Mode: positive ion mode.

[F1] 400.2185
61.0292	80 C2H5O2+
69.0342	109 C4H5O+
73.0291	575 C3H5O2+
85.0289	705 C4H5O2+
97.0288	394 C5H5O2+
115.0392	347 C5H7O3+
127.0391	404 C6H7O3+
133.0496	540 C5H9O4+
145.0495	1000 C6H9O4+
163.0600	377 C6H11O5+
223.0601	70
241.0706	102
251.1491	62 C11H23O6+ (C5H11NO4 lost)
259.0812	118
Result: Ion C16H34NO10+, likely [M+NH4]+ of C16H30O10; structure open. Estimated probability 1.00. Retention 3.9 min.
Ranked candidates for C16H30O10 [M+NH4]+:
  CC(C)CCOC1OC(COC2OCC(O)C(O)C2O)C(O)C(O)C1O (10%)
  CCCCCOC1OC(COC2OCC(O)C(O)C2O)C(O)C(O)C1O (in silico) (8%)
  other (82%)

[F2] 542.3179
69.0343	73 C4H5O+
73.0291	142 C3H5O2+
85.0290	159 C4H5O2+
97.0288	153 C5H5O2+
115.0391	76 C5H7O3+
121.1017	62 C9H13+
127.0392	151 C6H7O3+
133.0498	144 C5H9O4+
139.1118	87 C9H15O+
145.0497	150 C6H9O4+
177.1636	673 C13H21+
195.1744	1000 C13H23O+
213.1852	185 C13H25O2+
425.5186	65
Result: Ion C24H48NO12+, likely [M+NH4]+ of C24H44O12; structure open. Estimated probability 1.00. Retention 3.9 min.
Ranked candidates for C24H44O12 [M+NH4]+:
  CC(CCC1(O)C(C)CC(O)CC1(C)C)OC1OC(COC2OCC(O)C(O)C2O)C(O)C(O)C1O (in silico) (10%)
  CC(O)CCC1(O)C(C)CC(OC2OC(COC3OCC(O)C(O)C3O)C(O)C(O)C2O)CC1(C)C (in silico) (4%)
  other (86%)

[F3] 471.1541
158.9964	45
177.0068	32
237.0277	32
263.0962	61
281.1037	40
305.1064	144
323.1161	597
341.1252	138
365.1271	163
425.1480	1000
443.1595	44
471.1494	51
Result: No annotation. Retention 3.9 min.

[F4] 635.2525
203.0527	30 C6H12NaO6+
249.1468	12 C13H22NaO3+
311.1453	29 C14H24NaO6+
411.1985	144 C19H32NaO8+
455.1887	11
473.1992	278 C20H34NaO11+ (C6H10O5 lost)
635.2516	1000 C26H44NaO16+ precursor
Result: Ion C26H44NaO16+, likely [M+Na]+ of C26H44O16; structure open. Estimated probability 0.96. Retention 4.0 min.
Ranked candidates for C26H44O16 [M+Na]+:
  CC(CC=CCC(C)C(CC(=O)O)OC1OC(CO)C(O)C(O)C1O)C(CC(=O)O)OC1OC(CO)C(O)C(O)C1O (19%)
  other (81%)

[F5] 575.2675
365.1051	1000 C12H22NaO11+
413.1205	69
575.2690	953 C25H44NaO13+ precursor
Result: Composition C25H44NaO13+; not identified further. Estimated probability 0.92. Retention 4.0 min.

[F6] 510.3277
85.0290	35
132.0656	68 C5H10NO3+
312.2529	101 C18H34NO3+ (C6H14O7 lost)
330.2637	328 C18H36NO4+ (C6H12O6 lost)
348.2742	993 C18H38NO5+ (C6H10O5 lost)
492.3168	60 C24H46NO9+ (H2O lost)
510.3273	1000 C24H48NO10+ precursor
Result: Composition C24H48NO10+; not identified further. Class: Fatty Acyls. Estimated probability 1.00. Retention 4.1 min.

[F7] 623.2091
73.0295	42
152.0708	146 C8H10NO2+
162.0548	294 C9H8NO2+
180.0657	78 C9H10NO3+
269.0938	42
311.1022	419 C17H15N2O4+
329.1129	1000 C17H17N2O5+
Result: Composition C28H35N2O14+; not identified further. Estimated probability 0.92. Retention 4.1 min.

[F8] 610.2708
125.0598	242 C7H9O2+
143.0703	432 C7H11O3+
145.1012	83 C11H13+
151.0753	65 C9H11O2+
163.1116	515 C11H15O+
173.0960	259 C12H13O+
187.1116	188 C13H15O+
191.1066	360 C12H15O2+
205.1222	275 C13H17O2+
209.1168	75 C12H17O3+
215.1067	345 C14H15O2+
233.1171	1000 C14H17O3+
251.1276	258 C14H19O4+
269.1383	254 C14H21O5+
Result: Ion C26H44NO15+, likely [M+NH4]+ of C26H40O15; structure open. Estimated probability 0.98. Retention 4.1 min.

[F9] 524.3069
85.0290	46 C4H5O2+
300.2531	157 C17H34NO3+
316.2480	81 C17H34NO4+
344.2420	65 C18H34NO5+ (C6H12O6 lost)
362.2533	1000 C18H36NO6+ (C6H10O5 lost)
524.3061	690 C24H46NO11+ precursor
Result: Ion C24H46NO11+, likely [M+H]+ of C24H45NO11; structure open. Estimated probability 0.93. Retention 4.2 min.

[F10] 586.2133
69.0341	62 C4H5O+
85.0289	79 C4H5O2+
87.0446	123 C4H7O2+
97.0289	95 C5H5O2+
115.0393	307 C5H7O3+
133.0496	376 C5H9O4+
150.0763	77 C5H12NO4+
163.0392	46 C9H7O3+
257.0805	1000 C15H13O4+
275.0912	518 C15H15O5+
281.0822	35
299.0912	192 C17H15O5+
353.1029	63
389.1236	176 C20H21O8+ (C6H15NO6 lost)
Result: Ion C26H36NO14+, likely [M+NH4]+ of C26H32O14; structure open. Estimated probability 0.99. Retention 4.2 min.

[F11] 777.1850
119.0110	62 C5H4NaO2+
137.0212	88 C5H6NaO3+
281.0626	31
293.0426	84 C15H10NaO5+
299.0730	58 C11H16NaO8+
331.0998	511 C12H20NaO9+
343.0633	38
349.1100	48 C12H22NaO10+
415.1205	456 C16H24NaO11+
427.1210	435 C17H24NaO11+
445.1311	1000 C17H26NaO12+
489.1210	682 C18H26NaO14+
507.1320	634 C18H28NaO15+
Result: Ion C33H38NaO20+, likely [M+Na]+ of C33H38O20; structure open. Estimated probability 0.94. Retention 4.3 min.

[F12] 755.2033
85.0289	47 C4H5O2+
271.0598	1000 C15H11O5+
447.0920	144 C21H19O11+
609.1446	101 C27H29O16+ (C6H10O4 lost)
Result: Ion C33H39O20+, likely [M+H]+ of C33H38O20; structure open. Class: Flavonoids. Estimated probability 0.99. Retention 4.3 min.

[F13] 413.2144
203.0525	546 C6H12NaO6+
233.1511	125 C13H22NaO2+ (C6H12O6 lost)
251.1645	21
413.2148	1000 C19H34NaO8+ precursor
Result: Composition C19H34NaO8+; not identified further. Estimated probability 0.95. Retention 4.3 min.

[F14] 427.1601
81.9675	40
85.0290	99 C4H5O2+
145.0497	70 C6H9O4+
189.0557	42 C11H9O3+
203.0704	50 C12H11O3+
229.0855	150 C14H13O3+ (C6H14O7 lost)
247.0962	1000 C14H15O4+ (C6H12O6 lost)
265.1068	974 C14H17O5+ (C6H10O5 lost)
293.2509	50
363.0758	64
365.1240	151 C18H21O8+ (C2H6O2 lost)
409.1485	246 C20H25O9+ (H2O lost)
Result: Composition C20H27O10+; not identified further. Estimated probability 1.00. Retention 4.3 min.

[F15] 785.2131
85.0289	41 C4H5O2+
301.0703	1000 C16H13O6+
477.1028	134 C22H21O12+
639.1548	133 C28H31O17+ (C6H10O4 lost)
Result: Ion C34H41O21+, likely [M+H]+ of C34H40O21; structure open. Estimated probability 0.98. Retention 4.3 min.

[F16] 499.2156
251.1617	76 C13H24NaO3+
271.0416	17 C9H12NaO8+
289.0533	29 C9H14NaO9+
381.1535	15
395.2024	20 C19H32NaO7+ (C3H4O4 lost)
413.2148	57 C19H34NaO8+ (C3H2O3 lost)
419.2017	24
425.1422	82 C18H26NaO10+ (C4H10O lost)
437.2147	55 C21H34NaO8+ (CH2O3 lost)
455.2249	281 C21H36NaO9+ (CO2 lost)
463.1941	82
481.2049	130 C22H34NaO10+ (H2O lost)
499.2150	1000 C22H36NaO11+ precursor
Result: Ion C22H36NaO11+, likely [M+Na]+ of C22H36O11; structure open. Estimated probability 0.93. Retention 4.4 min.

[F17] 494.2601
85.0289	378 C4H5O2+
99.0813	236 C6H11O+
105.0186	586 C3H5O4+
109.1017	167 C8H13+
127.0391	419 C6H7O3+
133.1017	259 C10H13+
135.1169	746 C10H15+
137.0967	158 C9H13O+
145.0501	263 C6H9O4+
175.1483	581 C13H19+
177.1639	305 C13H21+
193.1586	1000 C13H21O+
211.1689	492 C13H23O2+
231.0513	187 C9H11O7+
Result: Ion C22H40NO11+, likely [M+NH4]+ of C22H36O11; structure open. Estimated probability 0.92. Retention 4.4 min.

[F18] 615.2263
203.0531	47 C6H12NaO6+
291.1203	123 C14H20NaO5+
409.1846	54
453.1729	1000 C20H30NaO10+ (C6H10O5 lost)
615.2249	365 C26H40NaO15+ precursor
Result: Ion C26H40NaO15+, likely [M+Na]+ of C26H40O15; structure open. Estimated probability 0.99. Retention 4.4 min.

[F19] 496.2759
85.0290	769 C4H5O2+
87.0083	152 C3H3O3+
97.0289	172 C5H5O2+
99.0445	89 C5H7O2+
105.0186	903 C3H5O4+
109.0288	331 C6H5O2+
127.0391	1000 C6H7O3+
145.0496	429 C6H9O4+
159.0289	138 C6H7O5+
177.1638	367 C13H21+
195.1744	383 C13H23O+
213.0394	94 C9H9O6+
231.0499	424 C9H11O7+
249.0608	113 C9H13O8+
Result: Ion C22H42NO11+, likely [M+NH4]+ of C22H38O11; structure open. Estimated probability 0.96. Retention 4.5 min.

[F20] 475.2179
85.0290	67 C4H5O2+
99.0809	137 C6H11O+
101.0601	37
127.0391	67 C6H7O3+
133.1016	41 C10H13+
149.0961	48 C10H13O+
151.1121	31
163.1481	32
173.1323	31
191.1428	158 C13H19O+
209.1536	1000 C13H21O2+
227.1641	89 C13H23O3+
Result: Composition C22H35O11+; not identified further. Estimated probability 0.99. Retention 4.6 min.

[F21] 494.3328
85.0289	46 C4H5O2+
314.2686	178 C18H36NO3+ (C6H12O6 lost)
332.2791	1000 C18H38NO4+ (C6H10O5 lost)
494.3321	474 C24H48NO9+ precursor
Result: Ion C24H48NO9+, likely [M+H]+ of C24H47NO9; structure open. Class: Fatty Acyls. Estimated probability 0.99. Retention 4.6 min.

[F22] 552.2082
137.0599	34
293.0806	46 C18H13O4+
297.1127	85 C18H17O4+
301.2130	32
307.0957	164
319.2272	105 C20H31O3+
325.1068	1000 C19H17O5+
337.2377	35
343.1177	297 C19H19O6+
Result: Ion C26H34NO12+, likely [M+NH4]+ of C26H30O12; structure open. Estimated probability 0.96. Retention 4.6 min.
Ranked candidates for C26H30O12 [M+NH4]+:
  COc1cc(C2Oc3c(OC)cc(C=CC(=O)OC4OC(CO)C(O)C(O)C4O)cc3C2CO)ccc1O (in silico) (6%)
  Aegineoside, COc1cc(C2Oc3c(OC)cc(C=CC(=O)O)cc3C2CO)ccc1OC1OC(CO)C(O)C(O)C1O (4%)
  other (90%)

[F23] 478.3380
85.0289	58 C4H5O2+
298.2741	200 C18H36NO2+ (C6H12O6 lost)
316.2845	1000 C18H38NO3+ (C6H10O5 lost)
478.3378	684 C24H48NO8+ precursor
Result: Ion C24H48NO8+, likely [M+H]+ of C24H47NO8; structure open. Estimated probability 0.96. Retention 4.7 min.

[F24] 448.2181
93.0703	202 C7H9+
111.0443	130 C6H7O2+
137.0597	1000 C8H9O2+
145.1012	136 C11H13+
153.0909	145 C9H13O2+
163.1116	104 C11H15O+
187.1119	132 C13H15O+
191.1065	212 C12H15O2+
205.1223	278 C13H17O2+
209.1170	128 C12H17O3+
215.1068	122 C14H15O2+
233.1171	270 C14H17O3+
251.1277	565 C14H19O4+ (C6H15NO6 lost)
269.1380	153 C14H21O5+ (C6H13NO5 lost)
Result: Ion C20H34NO10+, likely [M+NH4]+ of C20H30O10; structure open. Estimated probability 0.99. Retention 4.7 min.

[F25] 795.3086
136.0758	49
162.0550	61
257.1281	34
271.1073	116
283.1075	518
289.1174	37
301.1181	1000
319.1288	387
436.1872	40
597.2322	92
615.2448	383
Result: No confident match or formula. Retention 4.8 min.

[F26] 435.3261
95.0860	238 C7H11+
107.0859	111 C8H11+
109.1015	195 C8H13+
121.1012	115 C9H13+
133.1014	132 C10H13+
147.1169	101 C11H15+
159.1169	123 C12H15+
173.1322	118 C13H17+
187.1480	110 C14H19+
189.1641	138 C14H21+
201.1637	244 C15H21+
203.1794	154 C15H23+
215.1797	125 C16H23+
435.3257	1000 C30H43O2+ precursor
Result: Composition C30H43O2+; not identified further. Estimated probability 1.00. Retention 4.8 min.

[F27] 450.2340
95.0860	96 C7H11+
121.0649	152 C8H9O+
139.0753	90
165.1275	74
189.1274	103 C13H17O+
193.1223	129
199.1118	85 C14H15O+
207.1380	157 C13H19O2+
209.1538	81
211.1325	68
217.1222	628 C14H17O2+
229.1433	62
235.1328	1000 C14H19O3+
253.1432	579 C14H21O4+ (C6H15NO6 lost)
Result: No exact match. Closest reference: Atractyloside A, CC(C)(OC1OC(CO)C(O)C(O)C1O)C1CCC(O)(CO)C2CC(=O)C(C)(O)C2C1 ([M+NH4]+ 466.2647), shifted by -16.0313 (-CH4). Likely C20H32O10, observed as [M+NH4]+. The link is tentative. Retention 5.0 min.

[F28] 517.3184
161.1328	56 C12H17+
181.0860	106 C10H13O3+
187.1117	59 C13H15O+
219.1383	72 C14H19O2+
319.2279	60 C20H31O3+ (C10H14O4 lost)
325.2168	106 C22H29O2+ (C8H16O5 lost)
337.2373	54 C20H33O4+ (C10H12O3 lost)
343.2268	370 C22H31O3+ (C8H14O4 lost)
373.2729	86 C24H37O3+ (C6H8O4 lost)
455.3151	160 C29H43O4+ (CH2O3 lost)
463.2852	86 C30H39O4+ (3 H2O lost)
481.2947	299 C30H41O5+ (2 H2O lost)
499.3052	443 C30H43O6+ (H2O lost)
517.3148	1000 C30H45O7+ precursor
Result: Composition C30H45O7+; not identified further. Estimated probability 0.97. Retention 5.0 min.

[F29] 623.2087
152.0708	110 C8H10NO2+
162.0548	258 C9H8NO2+
180.0657	58 C9H10NO3+
311.1026	345 C17H15N2O4+
329.1130	1000 C17H17N2O5+
Result: Composition C28H35N2O14+; not identified further. Estimated probability 0.92. Retention 5.1 min.

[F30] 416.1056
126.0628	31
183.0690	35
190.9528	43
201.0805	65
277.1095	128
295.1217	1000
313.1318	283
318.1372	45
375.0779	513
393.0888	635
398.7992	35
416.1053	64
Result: No annotation. Retention 5.2 min.

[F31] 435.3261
95.0859	189 C7H11+
107.0859	155 C8H11+
109.1018	173 C8H13+
133.1013	152 C10H13+
147.1168	132 C11H15+
173.1328	113 C13H17+
175.1479	104 C13H19+
187.1484	151 C14H19+
189.1638	121 C14H21+
201.1636	227 C15H21+
203.1797	138 C15H23+
215.1790	119 C16H23+
219.1384	111 C14H19O2+
435.3257	1000 C30H43O2+ precursor
Result: Composition C30H43O2+; not identified further. Estimated probability 1.00. Retention 5.3 min.

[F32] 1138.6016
85.0289	902 C4H5O2+
111.0807	151 C7H11O+
127.0389	194 C6H7O3+
129.0547	737 C6H9O3+
145.0497	297 C6H9O4+
147.0651	406 C6H11O4+
201.1638	167 C15H21+
237.1487	175 C14H21O3+
309.1174	268 C12H21O9+
343.2991	466 C24H39O+
395.2936	156 C27H39O2+
435.3256	239 C30H43O2+
453.3361	1000 C30H45O3+
471.3466	308 C30H47O4+
Result: Ion C54H92NO24+, likely [M+NH4]+ of C54H88O24; structure open. Class: Prenol lipids. Estimated probability 0.98. Retention 5.4 min.

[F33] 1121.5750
85.0289	1000 C4H5O2+
111.0444	129 C6H7O2+
127.0390	198 C6H7O3+
129.0547	717 C6H9O3+
145.0495	366 C6H9O4+
147.0651	443 C6H11O4+
163.0596	120 C6H11O5+
201.1638	126 C15H21+
255.0856	132 C12H15O6+
309.1173	273 C12H21O9+
343.2991	290 C24H39O+
435.3255	131 C30H43O2+
453.3361	600 C30H45O3+
471.3438	150
Result: Composition C54H89O24+; not identified further. Estimated probability 1.00. Retention 5.4 min.

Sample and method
Source: Drimia
Instrument: Orbitrap Fusion
Run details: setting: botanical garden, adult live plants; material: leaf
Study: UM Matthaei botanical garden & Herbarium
